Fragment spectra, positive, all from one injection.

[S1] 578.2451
126.0210:100[C2H8NO3S+] 337.2513:46[C24H33O+] 480.2776:45[C26H42NO5S+ (H2O4S lost)] 355.2635:39 319.2390:15[C24H31+] 462.2581:14[C26H38O7+•] 338.2515:13 356.2684:12 481.2780:11 159.1155:9[C12H15+] 208.0647:8 213.1643:7 211.1496:6[C13H23S+] 320.2448:6 161.1306:6[C12H17+] 351.2301:6[C24H31O2+] 173.1296:5 147.1163:5[C11H15+]
-> Composition C26H44NO9S2+; not identified further. Class: Steroids and steroid derivatives. Confidence 1.00. Eluted at 4.0 min.

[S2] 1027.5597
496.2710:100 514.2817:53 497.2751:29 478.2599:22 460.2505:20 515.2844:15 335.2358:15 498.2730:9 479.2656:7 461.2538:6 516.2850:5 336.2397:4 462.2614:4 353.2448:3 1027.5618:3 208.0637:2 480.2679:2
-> Composition C52H87N2O14S2+; not identified further. Class: Steroids and steroid derivatives. Confidence 0.99. Eluted at 4.0 min.

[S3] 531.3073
335.2358:100 336.2400:27 460.2503:26[C26H38NO4S+ (H9NO3 lost)] 208.0620:26[C7H14NO4S+] 496.2715:25[C26H42NO6S+ (H2O + NH3 lost)] 353.2461:22 478.2613:21[C26H40NO5S+ (2 H2O + NH3 lost)] 211.1470:16[C16H19+] 253.1565:15 126.0196:10 461.2501:9 317.2276:8[C21H33S+] 227.1416:7[C16H19O+] 497.2744:7 516.2072:7 479.2685:6 354.2460:5 371.2559:5[C24H35O3+]
-> Ion C26H47N2O7S+, likely [M+NH4]+ of C26H43NO7S; structure open. Confidence 0.92. Eluted at 4.0 min.
Ranked candidates for C26H43NO7S [M+NH4]+: 7-oxo-taurodeoxycholate, CC(CCC(=O)NCCS(=O)(=O)O)C1CCC2C3C(=O)CC4CC(O)CCC4(C)C3CC(O)C12C: 48% | something else: 52%

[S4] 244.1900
180.1738:100[C12H22N+ (CH2O2 + H2O lost)] 226.1797:38[C13H24NO2+ (H2O lost)] 163.1494:27 121.0991:20 181.1633:15 198.1796:13 198.0893:13 124.1121:12[C8H14N+] 97.0996:12 111.0772:12 131.0870:11 138.1252:11 139.1049:10 156.1687:9 107.0803:9 145.1027:8 173.1323:8[C13H17+ (H9NO3 lost)] 114.0899:8[C6H12NO+]
-> Ion C13H26NO3+, likely [M+H]+ of C13H25NO3; structure open. Class: Carboxylic acids and derivatives. Confidence 0.94. Eluted at 4.4 min.
Ranked candidates for C13H25NO3 [M+H]+: N-Undecanoylglycine, CCCCCCCCCCC(=O)NCC(=O)O: 45% | something else: 55%

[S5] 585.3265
355.2612:100[C24H35O2+] 356.2648:28 255.2093:25[C19H27+] 254.2018:14[C19H26+•] 337.2499:13 213.1626:10[C16H21+] 373.2709:7[C24H37O3+] 256.2131:5 338.2552:3 227.1804:3 357.2683:3 241.1936:3 159.1164:3 141.0165:2 145.1011:2 319.2437:2 247.1709:2
-> Composition C30H49O11+; not identified further. Class: Steroids and steroid derivatives. Confidence 0.99. Eluted at 4.5 min.
Ranked candidates for C30H48O11 [M+H]+: hyocholate 6-O-(beta-glucuronate), CC(CCC(=O)O)C1CCC2C3C(O)C(OC4OC(C(=O)O)C(O)C(O)C4O)C4CC(O)CCC4(C)C3CCC12C: 8% | CC(CCC(=O)O)C1CCC2C3C(OC4OC(C(=O)O)C(O)C(O)C4O)C(O)C4CC(O)CCC4(C)C3CCC12C: 6% | something else: 86%

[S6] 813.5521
353.2447:100[C24H33O2+] 371.2550:55[C24H35O3+] 335.2348:32[C24H31O+] 271.1685:20[C18H23O2+] 354.2504:20 389.2701:19 372.2591:14 390.2660:12 464.2928:10 355.2515:10 211.1463:9[C16H19+] 353.1571:7[C18H25O7+] 373.2647:7 253.1591:5 371.1892:5[C15H31O10+] 355.0724:4 486.2706:4 317.2322:4[C17H33O5+]
-> Composition C48H77O10+; not identified further. Confidence 1.00. Eluted at 4.7 min.
Ranked candidates for C24H38O5 [2M+H]+: 7-Ketodeoxycholic acid, CC(CCC(=O)O)C1CCC2C3C(=O)CC4CC(O)CCC4(C)C3CC(O)C12C: 30% | something else: 70%

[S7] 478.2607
353.2464:100[C24H33O2+] 217.1579:79[C15H21O+] 126.0210:71[C2H8NO3S+] 208.0648:57 335.2340:56[C24H31O+] 175.1474:37[C13H19+] 177.1265:36[C12H17O+] 175.1127:35 161.0965:33 354.2510:28 211.1488:27 133.1001:27[C10H13+] 147.1179:27 478.2571:25[C26H40NO5S+ precursor] 157.0989:25 201.1603:24 163.1113:23[C11H15O+] 159.1170:21
-> Ion C26H40NO5S+, likely [M+H]+ of C26H39NO5S; structure open. Confidence 0.90. Eluted at 4.8 min.
Ranked candidates: CC(CCC(=O)NCCS(=O)(=O)O)C1CCC2C3C=CC4=CC(=O)CCC4(C)C3CCC12C as [M+H]+ (in silico): 17% | CC(CCC(=O)NCCS(=O)(=O)O)C1CCC2C3C(O)CC4=CC(=O)CCC4(C)C3CCC12C as [M+H-H2O]+: 6% | something else: 77%

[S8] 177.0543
149.0229:100[C8H5O3+ (C2H4 lost)] 121.0281:43[C7H5O2+ (C3H4O lost)] 150.0260:12 111.0414:4 167.0363:2 122.0272:2
-> Composition C10H9O3+; not identified further. Confidence 0.99. Eluted at 4.9 min.

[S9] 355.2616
254.2011:100[C19H26+•] 255.2093:63[C19H27+] 355.2610:46[C24H35O2+ precursor] 213.1613:25[C16H21+] 159.1164:22[C12H15+] 147.1137:21 199.1484:20 239.1816:20 185.1329:17 256.2148:15 145.1003:15[C11H13+] 161.1318:15[C12H17+] 133.1009:15[C10H13+] 105.0703:15[C8H9+] 107.0856:14[C8H11+] 173.1304:13[C13H17+] 119.0838:12 171.1195:11
-> Composition C24H35O2+; not identified further. Class: Steroids and steroid derivatives. May be an in-source fragment. Confidence 1.00. Eluted at 4.9 min.

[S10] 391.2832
255.2096:100[C19H27+] 254.2017:96[C19H26+•] 355.2614:63[C24H35O2+ (2 H2O lost)] 213.1632:36[C16H21+] 356.2632:20 161.1320:18[C12H17+] 256.2160:17[C19H28+•] 199.1457:16 147.1183:15 239.1815:15 145.0990:14 159.1162:14[C12H15+] 133.0997:14[C10H13+] 173.1315:11[C13H17+] 337.2509:11[C24H33O+ (3 H2O lost)] 253.1950:11 107.0844:10[C8H11+] 187.1471:10[C14H19+]
-> [M+H-H2O]+ of C24H40O5; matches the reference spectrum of CC(CCC(=O)O)C1C(O)CC2C3C(O)CC4CC(O)CCC4(C)C3CCC21C. Eluted at 5.0 min.

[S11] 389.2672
211.1480:100[C16H19+] 335.2337:57[C24H31O+ (3 H2O lost)] 253.1571:46 353.2446:43[C24H33O2+ (2 H2O lost)] 170.1083:37[C13H14+•] 157.1008:28[C12H13+] 271.1670:27[C18H23O2+] 209.1322:26[C16H17+] 196.1237:25[C15H16+•] 129.0690:24[C10H9+] 252.1873:24[C19H24+•] 155.0854:23[C12H11+] 169.1016:23 227.1420:21[C16H19O+] 297.1840:19 317.2253:18[C24H29+ (H8O4 lost)] 210.1381:18[C16H18+•] 143.0847:17[C11H11+]
-> Composition C24H37O4+; not identified further. Class: Steroids and steroid derivatives. Confidence 1.00. Eluted at 5.1 min.

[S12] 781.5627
355.2626:100[C24H35O2+] 373.2712:72[C24H37O3+] 337.2516:53[C24H33O+] 184.0714:35 356.2664:29 374.2796:17[C24H38O3+•] 391.2845:17[C24H39O4+] 338.2631:8 319.2370:8 255.2137:6 392.2880:6 357.2764:6 247.1688:5 506.3314:5 225.1480:5 373.1940:5 337.1915:5 147.1167:4[C11H15+]
-> [2M+H]+ of C24H38O4; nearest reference CC(CCC(=O)O)C1CCC2C3CC(=O)C4CC(O)CCC4(C)C3CCC12C, or a close isomer. The isomer 12-Ketolithocholic acid (CC(CCC(=O)O)C1CCC2C3CCC4CC(O)CCC4(C)C3CC(=O)C12C) fits about as well. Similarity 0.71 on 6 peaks. Eluted at 5.3 min.

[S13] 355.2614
254.2022:100[C19H26+•] 255.2090:71[C19H27+] 355.2647:35[C24H35O2+ precursor] 239.1779:27[C18H23+] 213.1636:26[C16H21+] 147.1163:18[C11H15+] 159.1161:16[C12H15+] 145.1019:16 199.1464:14[C15H19+] 161.1306:13[C12H17+] 253.1951:11[C19H25+] 256.2143:10 133.1007:10[C10H13+] 185.1330:10 119.0849:9[C9H11+] 173.1312:9[C13H17+] 105.0684:9[C8H9+] 187.1483:8[C14H19+]
-> Composition C24H35O2+; not identified further. Confidence 1.00. Eluted at 5.4 min.

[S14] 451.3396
184.0730:100[C9H12O4+•] 215.1777:55[C16H23+] 415.3163:48[C27H43O3+ (2 H2O lost)] 161.1316:45[C12H17+] 397.3044:42 255.2063:39 189.1622:37[C14H21+] 157.0874:36 201.1616:32[C15H21+] 119.0853:32[C9H11+] 163.1505:30 203.1801:29 159.1152:27[C12H15+] 173.1315:25[C13H17+] 135.1155:25[C10H15+] 149.1332:24 229.1964:23 121.0994:22
-> Formula C27H46O5 ([M+H]+), rings plus double bonds: 5. No structure assigned. Eluted at 5.6 min.

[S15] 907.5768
313.2708:100[C19H37O3+] 454.2898:60 314.2735:22 436.2803:20 393.2370:13 455.2940:13 216.0626:7[C5H15NO6P+] 184.0713:6[C5H15NO4P+] 437.2824:6 282.2744:6 315.2785:3 394.2429:3 155.0082:3 518.3134:2 456.2976:2
-> Composition C42H89N2O14P2+; not identified further. Confidence 1.00. Eluted at 5.8 min.

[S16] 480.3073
184.0730:100[C5H15NO4P+] 104.1060:75[C5H14NO+] 339.2891:44[C21H39O3+] 124.9995:19[C2H6O4P+] 340.2922:13 308.2902:6 327.0757:5 185.0780:5 184.0230:4 149.1272:4 166.0564:3 187.1436:3 309.2858:3 240.0866:3 135.1181:2 125.0942:2 464.3373:2 163.1537:2
-> Composition C23H47NO7P+; not identified further. Class: Glycerophospholipids. Confidence 1.00. Eluted at 6.0 min.

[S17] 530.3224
389.3031:100[C25H41O3+] 327.0792:32 390.3074:32 184.0689:31 358.3098:26[C24H40NO+] 343.0250:18 98.9828:12[H4O4P+] 119.0842:12[C9H11+] 401.0435:12 216.0636:11[C12H10NO3+] 473.2617:11[C24H42O7P+ (C3H7N lost)] 105.0663:10 133.0966:8 248.9821:8 121.1038:8 153.0658:7[C5H14O3P+] 104.1038:7 131.0811:7
-> Composition C27H49NO7P+; not identified further. Confidence 0.98. Eluted at 6.1 min.

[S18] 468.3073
327.2885:100[C20H39O3+] 184.0728:60[C5H15NO4P+] 328.2916:24 296.2946:19[C19H38NO+] 327.0745:10 203.1811:8 109.1047:6 173.0185:6 297.2734:5 253.2651:5 185.0753:5 95.0819:5 215.1843:4 149.1312:4[C11H17+] 155.0100:4[C3H8O5P+] 135.1178:4 328.2177:4 329.2928:4
-> Composition C22H47NO7P+; not identified further. Confidence 0.99. Eluted at 6.1 min.

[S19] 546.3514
184.0717:100 487.2762:42[C23H45NaO7P+ (C3H9N lost)] 104.1060:32[C5H14NO+] 146.9841:17[C4H4O4P+] 341.2968:17 488.2819:16 485.2535:13 546.3524:10 339.2920:6 544.2744:6 544.3502:5 487.2014:5 342.3023:5 489.2830:5 137.0394:4 109.1009:4 125.0004:4 184.0278:4
-> Composition C26H54NNaO7P+; not identified further. Class: Glycerophospholipids. Confidence 0.98. Eluted at 6.8 min.

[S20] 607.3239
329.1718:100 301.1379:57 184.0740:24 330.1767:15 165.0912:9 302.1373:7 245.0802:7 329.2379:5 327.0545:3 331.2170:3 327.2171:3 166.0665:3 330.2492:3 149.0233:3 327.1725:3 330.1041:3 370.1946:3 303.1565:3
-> Unassigned. Eluted at 6.9 min.

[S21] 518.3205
459.2452:100[C21H41NaO7P+ (C3H9N lost)] 184.0730:96 104.1065:50[C5H14NO+] 313.2701:31[C19H37O3+] 146.9817:23[C2H5NaO4P+] 460.2512:22 185.0721:8 314.2767:7 364.3320:6 459.1317:6 148.0045:6 208.0611:5 518.3196:4[C24H50NNaO7P+ precursor] 415.2251:4 416.2224:3 146.9512:3 365.3327:3 515.3495:3
-> Composition C24H50NNaO7P+; not identified further. Class: Glycerophospholipids. Confidence 1.00. Eluted at 7.1 min.

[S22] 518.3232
184.0715:100 459.2428:59[C21H41NaO7P+ (C3H9N lost)] 104.1083:20 313.2719:18[C19H37O3+] 146.9810:10[C2H5NaO4P+] 208.0602:9 258.1108:8 314.2749:8 518.3207:7[C24H50NNaO7P+ precursor] 459.1806:7 184.0427:7 486.4351:7 158.0640:7 460.2489:7 97.1030:6 104.0731:6 218.0776:6 124.9986:6
-> Composition C24H50NNaO7P+; not identified further. Confidence 0.97. Eluted at 7.8 min.

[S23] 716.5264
184.0737:100[C12H10NO+] 575.5019:72[C37H67O4+] 576.5029:34 301.1415:23[C18H21O4+] 109.0996:14[C8H13+] 577.5040:9 185.0643:7 341.2914:7 302.1443:6 306.2573:6 239.2289:6 263.2290:5 391.3012:5 483.1562:5 439.3041:5 105.0730:5 245.2125:5 487.2615:5
-> Composition C39H75NO8P+; not identified further. Confidence 1.00. Eluted at 7.8 min.

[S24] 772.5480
184.0723:100[C5H15NO4P+] 770.1348:12 769.1309:11 449.3544:8 185.0730:5 772.5569:3 628.5328:3 341.2984:3
-> [M+H]+ of PC 34:3;O, C42H78NO9P. Confidence 0.98. Eluted at 8.8 min.

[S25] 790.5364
184.0723:100[C5H15NO4P+] 164.0105:16[C4H7NO4P+] 649.5047:12 650.5343:11 216.9198:9 120.9676:9[C2H2O4P+] 611.4695:8 735.4604:8 628.5447:7 301.1485:7 790.5397:7[C45H77NO8P+ precursor] 226.9490:6 185.0758:5 788.2141:5 747.4996:5 646.4620:5 748.4818:5 244.9839:4[C8H6O7P+]
-> Composition C45H77NO8P+; not identified further. Class: Glycerophospholipids. Confidence 0.98. Eluted at 9.0 min.

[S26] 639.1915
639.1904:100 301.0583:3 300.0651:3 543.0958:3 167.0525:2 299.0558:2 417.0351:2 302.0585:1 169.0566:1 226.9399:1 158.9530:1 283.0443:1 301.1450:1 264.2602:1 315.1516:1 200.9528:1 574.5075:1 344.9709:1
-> Unknown. Eluted at 9.6 min.

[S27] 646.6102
264.2673:100[C18H34N+] 265.2708:19 282.2764:17[C18H36NO+] 252.2673:16[C17H34N+] 301.1422:4 283.2827:3 629.5995:3 628.5955:2
-> Head-group and chain ions give ceramide: Cer 18:1;O2/24:2, C42H79NO3, [M+H]+. Eluted at 10.6 min.

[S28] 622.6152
264.2682:100[C18H34N+] 252.2651:17 265.2695:14 282.2796:11 540.0065:5 299.1768:5 455.9815:4 283.2859:4 264.1737:3 340.3498:3 266.2814:3 477.9946:3 558.0180:3 266.2632:3 283.2697:2 301.1417:2
-> Fragments are those of a ceramide. Mass fits Cer 18:1;O2/22:0, C40H79NO3, as [M+H]+. Eluted at 11.5 min.

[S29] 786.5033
645.4828:100 164.0083:90[C2H8NNaO4P+] 646.4883:62 184.0718:54 743.4614:41[C41H69NaO8P+ (C2H5N lost)] 226.9524:39 623.5026:35[C41H67O4+] 786.5038:32[C43H74NNaO8P+ precursor] 120.9641:28 744.4686:23[C41H70NaO8P+•] 158.9624:14 624.5018:13 487.2234:9 647.4858:9 649.5224:9 200.9459:8 745.4703:8 784.4951:8
-> Composition C43H74NNaO8P+; not identified further. Confidence 0.98. Eluted at 12.2 min.

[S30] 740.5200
599.5016:100[C39H67O4+] 313.2702:83[C19H37O3+] 600.5054:57[C35H71NO4P+] 203.1769:25 184.0713:24[C5H15NO4P+] 299.0620:19 314.2748:16 359.0298:14 330.2790:14[C22H36NO+] 601.5110:12 105.0727:10 239.2408:9 119.0830:8 133.1021:8 239.0927:8 95.0803:8 269.2266:7[C20H29+] 225.0440:7
-> Composition C41H75NO8P+; not identified further. Confidence 1.00. Eluted at 12.3 min.

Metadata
Source given for the study: animalia
Acquired on: maXis
Preparation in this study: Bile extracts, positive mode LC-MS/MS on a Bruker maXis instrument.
Material: bile
Method: positive mode LC-MS/MS, maXis
Project: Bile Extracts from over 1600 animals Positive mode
Tags: Bile Acids, Animals, Bile Salts
MassIVE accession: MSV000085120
